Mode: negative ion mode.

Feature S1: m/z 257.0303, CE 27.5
65.003:23[C4HO-] 83.014:2 97.030:4[C5H5O2-] 99.009:4[C4H3O3-] 107.014:3 109.030:7[C6H5O2-] 111.009:3 121.030:4[C7H5O2-] 125.025:3 129.019:5[C5H5O4-] 133.030:2 135.009:2 137.025:2 141.019:4[C6H5O4-] 149.024:3 151.004:17 151.040:3 153.020:5[C7H5O4-] 163.004:7 165.019:9[C8H5O4- (C2H4O4 lost)] 167.035:3 171.030:3 177.019:8[C9H5O4- (CH4O4 lost)] 190.999:23 193.014:5[C9H5O5- (CH2O2 + H2O lost)] 195.030:13[C9H7O5- (CH2O3 lost)] 209.009:36[C9H5O6- (CH4O2 lost)] 210.013:2 221.009:35 227.020:15[C9H7O7- (CH2O lost)] 239.020:84[C10H7O7- (H2O lost)] 240.023:3 257.030:100[precursor]
-> C10H9O8-; most likely C10H10O8 as [M-H]-. No structure assigned.
Possible structures for C10H10O8 [M-H]- (probability): O=C(O)c1c(O)c(O)c2c(c1O)COC(O)C2O, p=6%; O=C(O)c1c(O)cc(O)c(C(=O)C(O)CO)c1O (in silico), p=4%; O=C(O)c1c(O)c(CO)c(O)c(C(=O)CO)c1O (in silico), p=3%; none of these, p=87%

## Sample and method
Source given for the study: Zanthoxylum armatum
Mass spectrometer: Q Exactive
Project: Reference metabolome of Zanthoxylum armatum, several tissues, redundant spectra removed
